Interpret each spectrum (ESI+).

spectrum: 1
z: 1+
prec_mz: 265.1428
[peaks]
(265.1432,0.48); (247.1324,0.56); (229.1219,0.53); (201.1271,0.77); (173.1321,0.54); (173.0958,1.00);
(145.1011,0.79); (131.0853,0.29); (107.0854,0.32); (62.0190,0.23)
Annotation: Ion formula C15H21O4+; adduct and structure open. Likely class: Prenol lipids.
Annotated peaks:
- 265.1432: C15H21O4+ precursor
- 247.1324: C15H19O3+ loss of H2O
- 229.1219: C15H17O2+ loss of 2 H2O
- 201.1271: C14H17O+ loss of CH2O2 + H2O
- 173.1321: C13H17+ loss of C2H4O4
- 173.0958: C12H13O+ loss of C3H8O3
- 145.1011: C11H13+ loss of C4H8O4
- 131.0853: C10H11+ loss of C5H10O4
- 107.0854: C8H11+ loss of C7H10O4

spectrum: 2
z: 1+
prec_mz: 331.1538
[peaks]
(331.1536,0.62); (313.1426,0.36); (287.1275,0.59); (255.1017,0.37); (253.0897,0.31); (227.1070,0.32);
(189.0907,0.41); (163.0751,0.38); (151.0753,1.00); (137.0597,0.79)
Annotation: Ion formula C19H23O5+; adduct and structure open.
Annotated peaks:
- 331.1536: C19H23O5+ precursor
- 313.1426: C19H21O4+ loss of H2O
- 287.1275: C17H19O4+ loss of C2H4O
- 255.1017: C16H15O3+ loss of C3H8O2
- 227.1070: C15H15O2+ loss of C4H8O3
- 189.0907: C12H13O2+ loss of C7H10O3
- 163.0751: C10H11O2+ loss of C9H12O3
- 151.0753: C9H11O2+ loss of C10H12O3
- 137.0597: C8H9O2+ loss of C11H14O3

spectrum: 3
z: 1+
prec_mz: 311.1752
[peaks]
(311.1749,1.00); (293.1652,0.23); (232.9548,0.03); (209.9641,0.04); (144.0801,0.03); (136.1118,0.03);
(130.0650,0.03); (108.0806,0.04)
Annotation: Ion formula C19H23N2O2+; adduct and structure open.
Annotated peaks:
- 311.1749: C19H23N2O2+ precursor
- 293.1652: C19H21N2O+ loss of H2O
- 144.0801: C10H10N+ loss of C9H13NO2
- 136.1118: C9H14N+ loss of C10H9NO2
- 130.0650: C9H8N+ loss of C10H15NO2
- 108.0806: C7H10N+

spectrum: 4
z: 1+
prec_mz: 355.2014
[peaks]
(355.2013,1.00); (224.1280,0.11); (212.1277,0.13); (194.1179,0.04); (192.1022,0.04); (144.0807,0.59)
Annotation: Putatively Yohimbine (C21H26N2O3, [M+H]+): COC(=O)C1C(O)CCC2CN3CCc4c([nH]c5ccccc45)C3CC21. Compound class: Alkaloids and derivatives / Yohimbine alkaloids. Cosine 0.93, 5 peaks.
Annotated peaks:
- 355.2013: C21H27N2O3+ precursor
- 224.1280: C12H18NO3+ loss of C9H9N
- 212.1277: C11H18NO3+ loss of C10H9N
- 194.1179: C11H16NO2+ loss of C10H11NO
- 192.1022: C11H14NO2+ loss of C10H13NO
- 144.0807: C10H10N+

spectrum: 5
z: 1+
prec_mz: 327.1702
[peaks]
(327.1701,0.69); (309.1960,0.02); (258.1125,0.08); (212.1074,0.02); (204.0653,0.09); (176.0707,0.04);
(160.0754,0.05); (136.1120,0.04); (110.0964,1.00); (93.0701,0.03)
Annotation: Ion formula C19H23N2O3+; adduct and structure open. Likely class: Indoles and derivatives.
Annotated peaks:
- 327.1701: C19H23N2O3+ precursor
- 258.1125: C15H16NO3+ loss of C4H7N
- 204.0653: C11H10NO3+ loss of C8H13N
- 160.0754: C10H10NO+ loss of C9H13NO2
- 110.0964: C7H12N+

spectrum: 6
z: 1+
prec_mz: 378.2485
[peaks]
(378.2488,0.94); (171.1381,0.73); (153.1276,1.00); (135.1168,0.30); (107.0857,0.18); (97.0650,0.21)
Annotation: Ion formula C18H36NO7+; adduct and structure open.
Annotated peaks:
- 378.2488: C18H36NO7+ precursor
- 171.1381: C10H19O2+
- 153.1276: C10H17O+
- 135.1168: C10H15+
- 107.0857: C8H11+
- 97.0650: C6H9O+

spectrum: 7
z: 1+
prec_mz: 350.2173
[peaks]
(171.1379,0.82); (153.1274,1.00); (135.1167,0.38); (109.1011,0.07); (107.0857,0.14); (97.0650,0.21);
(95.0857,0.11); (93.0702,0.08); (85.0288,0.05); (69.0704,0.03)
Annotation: Ion formula C16H32NO7+; adduct and structure open.
Annotated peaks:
- 171.1379: C10H19O2+ loss of C6H13NO5
- 153.1274: C10H17O+ loss of C6H15NO6
- 135.1167: C10H15+
- 109.1011: C8H13+
- 107.0857: C8H11+
- 97.0650: C6H9O+
- 95.0857: C7H11+
- 93.0702: C7H9+
- 85.0288: C4H5O2+

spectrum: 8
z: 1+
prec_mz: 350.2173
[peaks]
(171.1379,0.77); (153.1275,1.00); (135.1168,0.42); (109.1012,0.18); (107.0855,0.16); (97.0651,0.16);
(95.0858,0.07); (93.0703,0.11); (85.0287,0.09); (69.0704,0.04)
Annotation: Ion formula C16H32NO7+; adduct and structure open.
Annotated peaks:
- 171.1379: C10H19O2+ loss of C6H13NO5
- 153.1275: C10H17O+ loss of C6H15NO6
- 135.1168: C10H15+
- 109.1012: C8H13+
- 107.0855: C8H11+
- 97.0651: C6H9O+
- 95.0858: C7H11+
- 93.0703: C7H9+
- 85.0287: C4H5O2+
- 69.0704: C5H9+

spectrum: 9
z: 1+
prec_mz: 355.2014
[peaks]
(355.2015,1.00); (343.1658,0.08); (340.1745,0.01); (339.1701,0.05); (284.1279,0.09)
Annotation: Ion formula C21H27N2O3+; adduct and structure open.
Annotated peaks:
- 355.2015: C21H27N2O3+ precursor
- 339.1701: C20H23N2O3+ loss of CH4
- 284.1279: C17H18NO3+ loss of C4H9N

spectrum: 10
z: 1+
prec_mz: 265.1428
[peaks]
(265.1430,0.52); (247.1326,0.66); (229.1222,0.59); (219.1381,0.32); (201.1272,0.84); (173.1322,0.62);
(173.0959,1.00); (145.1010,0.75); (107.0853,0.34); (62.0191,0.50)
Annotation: Ion formula C15H21O4+; adduct and structure open. Likely class: Prenol lipids.
Annotated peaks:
- 265.1430: C15H21O4+ precursor
- 247.1326: C15H19O3+ loss of H2O
- 229.1222: C15H17O2+ loss of 2 H2O
- 219.1381: C14H19O2+ loss of CH2O2
- 201.1272: C14H17O+ loss of CH2O2 + H2O
- 173.1322: C13H17+ loss of C2H4O4
- 173.0959: C12H13O+ loss of C3H8O3
- 145.1010: C11H13+ loss of C4H8O4
- 107.0853: C8H11+ loss of C7H10O4

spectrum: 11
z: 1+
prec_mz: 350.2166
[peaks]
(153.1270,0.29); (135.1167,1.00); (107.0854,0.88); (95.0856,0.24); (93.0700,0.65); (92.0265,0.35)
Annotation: Ion C16H32NO7+, likely [M+NH4]+ of C16H28O7; structure open. Likely class: Prenol lipids.
Annotated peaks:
- 153.1270: C10H17O+ loss of C6H15NO6
- 135.1167: C10H15+
- 107.0854: C8H11+
- 95.0856: C7H11+
- 93.0700: C7H9+
- 92.0265: C6H4O+•
Candidates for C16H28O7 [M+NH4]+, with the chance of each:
- CC(C)C1(OC2OC(CO)C(O)C(O)C2O)CC=C(CO)CC1 0.05
- CC(C)=CCC(O)C(C)=CCOC1OC(CO)C(O)C(O)C1O 0.05
- something else 0.90

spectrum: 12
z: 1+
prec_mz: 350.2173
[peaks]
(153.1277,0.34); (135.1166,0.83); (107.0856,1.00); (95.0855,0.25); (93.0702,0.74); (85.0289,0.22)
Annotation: Ion formula C16H32NO7+; adduct and structure open. Likely class: Prenol lipids.
Annotated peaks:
- 153.1277: C10H17O+ loss of C6H15NO6
- 135.1166: C10H15+
- 107.0856: C8H11+
- 95.0855: C7H11+
- 93.0702: C7H9+
- 85.0289: C4H5O2+

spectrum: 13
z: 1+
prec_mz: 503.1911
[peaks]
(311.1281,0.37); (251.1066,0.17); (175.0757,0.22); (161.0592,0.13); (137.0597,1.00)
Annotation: Ion formula C26H31O10+; adduct and structure open.
Annotated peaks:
- 311.1281: C19H19O4+ loss of C7H12O6
- 251.1066: C17H15O2+
- 175.0757: C11H11O2+
- 161.0592: C10H9O2+
- 137.0597: C8H9O2+

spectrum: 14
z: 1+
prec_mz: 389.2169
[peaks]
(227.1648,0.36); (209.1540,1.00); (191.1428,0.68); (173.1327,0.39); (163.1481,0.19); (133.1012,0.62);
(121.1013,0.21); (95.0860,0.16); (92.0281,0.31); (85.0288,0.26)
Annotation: Ion C19H33O8+, likely [M+H]+ of C19H32O8; structure open. Likely class: Prenol lipids.
Annotated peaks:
- 227.1648: C13H23O3+ loss of C6H10O5
- 209.1540: C13H21O2+ loss of C6H12O6
- 191.1428: C13H19O+ loss of C6H14O7
- 173.1327: C13H17+
- 163.1481: C12H19+
- 133.1012: C10H13+
- 121.1013: C9H13+
- 95.0860: C7H11+
- 85.0288: C4H5O2+

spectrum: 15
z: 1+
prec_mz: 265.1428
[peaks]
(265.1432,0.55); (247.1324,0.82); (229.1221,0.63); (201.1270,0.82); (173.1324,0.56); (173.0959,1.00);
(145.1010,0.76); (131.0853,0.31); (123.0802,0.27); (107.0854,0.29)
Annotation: Ion formula C15H21O4+; adduct and structure open. Likely class: Prenol lipids.
Annotated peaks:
- 265.1432: C15H21O4+ precursor
- 247.1324: C15H19O3+ loss of H2O
- 229.1221: C15H17O2+ loss of 2 H2O
- 201.1270: C14H17O+ loss of CH2O2 + H2O
- 173.1324: C13H17+ loss of C2H4O4
- 173.0959: C12H13O+ loss of C3H8O3
- 145.1010: C11H13+ loss of C4H8O4
- 131.0853: C10H11+ loss of C5H10O4
- 123.0802: C8H11O+ loss of C7H10O3
- 107.0854: C8H11+ loss of C7H10O4

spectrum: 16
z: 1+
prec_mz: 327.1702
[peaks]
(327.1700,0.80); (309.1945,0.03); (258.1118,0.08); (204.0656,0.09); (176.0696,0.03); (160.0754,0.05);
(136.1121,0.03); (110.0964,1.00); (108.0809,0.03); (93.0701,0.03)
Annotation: Ion formula C19H23N2O3+; adduct and structure open. Likely class: Indoles and derivatives.
Annotated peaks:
- 327.1700: C19H23N2O3+ precursor
- 258.1118: C15H16NO3+ loss of C4H7N
- 204.0656: C11H10NO3+ loss of C8H13N
- 160.0754: C10H10NO+ loss of C9H13NO2
- 110.0964: C7H12N+

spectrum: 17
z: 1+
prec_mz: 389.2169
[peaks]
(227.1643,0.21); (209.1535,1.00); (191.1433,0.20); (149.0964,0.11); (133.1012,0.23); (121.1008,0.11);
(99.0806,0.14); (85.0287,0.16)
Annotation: Ion C19H33O8+, likely [M+H]+ of C19H32O8; structure open.
Annotated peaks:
- 227.1643: C13H23O3+ loss of C6H10O5
- 209.1535: C13H21O2+ loss of C6H12O6
- 191.1433: C13H19O+ loss of C6H14O7
- 149.0964: C10H13O+
- 133.1012: C10H13+
- 121.1008: C9H13+
- 99.0806: C6H11O+
- 85.0287: C4H5O2+

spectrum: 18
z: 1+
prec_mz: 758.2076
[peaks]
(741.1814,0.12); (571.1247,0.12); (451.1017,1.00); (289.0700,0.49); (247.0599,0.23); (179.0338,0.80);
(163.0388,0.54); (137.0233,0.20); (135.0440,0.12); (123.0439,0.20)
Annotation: Ion formula C39H36NO15+; adduct and structure open. This ion alone may not settle the call.
Annotated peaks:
- 741.1814: C39H33O15+ loss of NH3
- 571.1247: C31H23O11+ loss of C8H13NO4
- 451.1017: C24H19O9+
- 289.0700: C15H13O6+
- 247.0599: C13H11O5+
- 179.0338: C9H7O4+
- 163.0388: C9H7O3+
- 137.0233: C7H5O3+
- 135.0440: C8H7O2+
- 123.0439: C7H7O2+

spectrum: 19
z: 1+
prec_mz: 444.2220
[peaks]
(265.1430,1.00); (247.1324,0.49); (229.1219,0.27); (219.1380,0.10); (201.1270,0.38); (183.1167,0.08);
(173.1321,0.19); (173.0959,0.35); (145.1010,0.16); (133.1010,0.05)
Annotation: Ion C21H34NO9+, likely [M+NH4]+ of C21H30O9; structure open. Likely class: Prenol lipids.
Annotated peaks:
- 265.1430: C15H21O4+ loss of C6H13NO5
- 247.1324: C15H19O3+ loss of C6H15NO6
- 229.1219: C15H17O2+
- 219.1380: C14H19O2+
- 201.1270: C14H17O+
- 183.1167: C14H15+
- 173.1321: C13H17+
- 173.0959: C12H13O+
- 145.1010: C11H13+
- 133.1010: C10H13+

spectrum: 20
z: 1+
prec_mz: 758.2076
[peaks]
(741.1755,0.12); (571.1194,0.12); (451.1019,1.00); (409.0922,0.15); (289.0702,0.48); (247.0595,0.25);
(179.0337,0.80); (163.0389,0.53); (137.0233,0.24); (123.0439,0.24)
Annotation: Ion formula C39H36NO15+; adduct and structure open. This ion alone may not settle the call.
Annotated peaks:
- 451.1019: C24H19O9+
- 409.0922: C22H17O8+
- 289.0702: C15H13O6+
- 247.0595: C13H11O5+
- 179.0337: C9H7O4+
- 163.0389: C9H7O3+
- 137.0233: C7H5O3+
- 123.0439: C7H7O2+

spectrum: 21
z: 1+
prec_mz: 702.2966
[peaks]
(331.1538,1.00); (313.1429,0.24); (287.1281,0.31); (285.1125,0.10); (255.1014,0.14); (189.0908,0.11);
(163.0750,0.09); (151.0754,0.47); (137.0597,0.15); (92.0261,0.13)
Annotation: Ion C32H48NO16+, likely [M+NH4]+ of C32H44O16; structure open. Likely class: 2-arylbenzofuran flavonoids.
Annotated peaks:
- 331.1538: C19H23O5+
- 313.1429: C19H21O4+
- 287.1281: C17H19O4+
- 285.1125: C17H17O4+
- 255.1014: C16H15O3+
- 189.0908: C12H13O2+
- 163.0750: C10H11O2+
- 151.0754: C9H11O2+
- 137.0597: C8H9O2+
- 92.0261: C6H4O+•

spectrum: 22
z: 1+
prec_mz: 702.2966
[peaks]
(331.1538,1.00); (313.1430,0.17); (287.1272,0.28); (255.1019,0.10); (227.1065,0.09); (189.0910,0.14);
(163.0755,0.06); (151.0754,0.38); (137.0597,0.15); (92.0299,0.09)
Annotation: Ion C32H48NO16+, likely [M+NH4]+ of C32H44O16; structure open. Likely class: 2-arylbenzofuran flavonoids.
Annotated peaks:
- 331.1538: C19H23O5+
- 313.1430: C19H21O4+
- 287.1272: C17H19O4+
- 255.1019: C16H15O3+
- 227.1065: C15H15O2+
- 189.0910: C12H13O2+
- 163.0755: C10H11O2+
- 151.0754: C9H11O2+
- 137.0597: C8H9O2+

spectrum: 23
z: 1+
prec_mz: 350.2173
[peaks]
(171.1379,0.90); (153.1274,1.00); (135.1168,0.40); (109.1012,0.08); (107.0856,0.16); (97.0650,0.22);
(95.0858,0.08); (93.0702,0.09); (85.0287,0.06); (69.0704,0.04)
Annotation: Ion formula C16H32NO7+; adduct and structure open.
Annotated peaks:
- 171.1379: C10H19O2+ loss of C6H13NO5
- 153.1274: C10H17O+ loss of C6H15NO6
- 135.1168: C10H15+
- 109.1012: C8H13+
- 107.0856: C8H11+
- 97.0650: C6H9O+
- 95.0858: C7H11+
- 93.0702: C7H9+
- 85.0287: C4H5O2+

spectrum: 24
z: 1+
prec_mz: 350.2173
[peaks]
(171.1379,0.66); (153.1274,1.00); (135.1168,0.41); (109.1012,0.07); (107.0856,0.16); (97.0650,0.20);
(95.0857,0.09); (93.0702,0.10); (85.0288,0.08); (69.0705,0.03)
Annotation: Ion formula C16H32NO7+; adduct and structure open.
Annotated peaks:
- 171.1379: C10H19O2+ loss of C6H13NO5
- 153.1274: C10H17O+ loss of C6H15NO6
- 135.1168: C10H15+
- 109.1012: C8H13+
- 107.0856: C8H11+
- 97.0650: C6H9O+
- 95.0857: C7H11+
- 93.0702: C7H9+
- 85.0288: C4H5O2+

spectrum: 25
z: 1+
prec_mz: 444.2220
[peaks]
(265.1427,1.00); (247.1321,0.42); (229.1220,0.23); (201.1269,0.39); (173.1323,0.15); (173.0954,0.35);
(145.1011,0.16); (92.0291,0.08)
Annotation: Ion C21H34NO9+, likely [M+NH4]+ of C21H30O9; structure open. Likely class: Prenol lipids.
Annotated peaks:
- 265.1427: C15H21O4+ loss of C6H13NO5
- 247.1321: C15H19O3+ loss of C6H15NO6
- 229.1220: C15H17O2+
- 201.1269: C14H17O+
- 173.1323: C13H17+
- 173.0954: C12H13O+
- 145.1011: C11H13+

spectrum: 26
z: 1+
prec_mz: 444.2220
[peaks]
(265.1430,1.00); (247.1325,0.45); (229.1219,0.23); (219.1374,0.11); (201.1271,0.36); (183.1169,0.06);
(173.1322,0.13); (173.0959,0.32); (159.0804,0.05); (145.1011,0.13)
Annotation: Ion C21H34NO9+, likely [M+NH4]+ of C21H30O9; structure open. Likely class: Prenol lipids.
Annotated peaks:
- 265.1430: C15H21O4+ loss of C6H13NO5
- 247.1325: C15H19O3+ loss of C6H15NO6
- 229.1219: C15H17O2+
- 219.1374: C14H19O2+
- 201.1271: C14H17O+
- 183.1169: C14H15+
- 173.1322: C13H17+
- 173.0959: C12H13O+
- 159.0804: C11H11O+
- 145.1011: C11H13+

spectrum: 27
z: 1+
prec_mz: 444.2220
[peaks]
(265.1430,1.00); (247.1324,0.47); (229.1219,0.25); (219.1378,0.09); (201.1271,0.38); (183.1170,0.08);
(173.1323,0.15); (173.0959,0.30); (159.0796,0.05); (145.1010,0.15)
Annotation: Ion C21H34NO9+, likely [M+NH4]+ of C21H30O9; structure open. Likely class: Prenol lipids.
Annotated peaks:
- 265.1430: C15H21O4+ loss of C6H13NO5
- 247.1324: C15H19O3+ loss of C6H15NO6
- 229.1219: C15H17O2+
- 219.1378: C14H19O2+
- 201.1271: C14H17O+
- 183.1170: C14H15+
- 173.1323: C13H17+
- 173.0959: C12H13O+
- 159.0796: C11H11O+
- 145.1010: C11H13+

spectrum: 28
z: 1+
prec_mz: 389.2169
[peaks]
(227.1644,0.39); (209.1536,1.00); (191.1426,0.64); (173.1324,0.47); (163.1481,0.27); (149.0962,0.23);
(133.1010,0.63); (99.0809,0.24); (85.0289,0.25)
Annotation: Ion C19H33O8+, likely [M+H]+ of C19H32O8; structure open. Likely class: Prenol lipids.
Annotated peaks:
- 227.1644: C13H23O3+ loss of C6H10O5
- 209.1536: C13H21O2+ loss of C6H12O6
- 191.1426: C13H19O+ loss of C6H14O7
- 173.1324: C13H17+
- 163.1481: C12H19+
- 149.0962: C10H13O+
- 133.1010: C10H13+
- 99.0809: C6H11O+
- 85.0289: C4H5O2+

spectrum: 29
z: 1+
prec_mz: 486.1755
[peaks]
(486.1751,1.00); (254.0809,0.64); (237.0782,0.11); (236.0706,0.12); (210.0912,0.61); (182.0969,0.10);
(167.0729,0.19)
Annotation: Ion formula probably C25H28NO9+.
Annotated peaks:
- 486.1751: C25H28NO9+ precursor
- 254.0809: C15H12NO3+
- 237.0782: C15H11NO2+•
- 236.0706: C15H10NO2+
- 210.0912: C14H12NO+
- 182.0969: C13H12N+
- 167.0729: C12H9N+•

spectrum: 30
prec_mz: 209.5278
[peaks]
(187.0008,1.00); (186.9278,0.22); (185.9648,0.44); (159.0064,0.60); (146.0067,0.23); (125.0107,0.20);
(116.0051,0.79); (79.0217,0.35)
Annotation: Unknown.
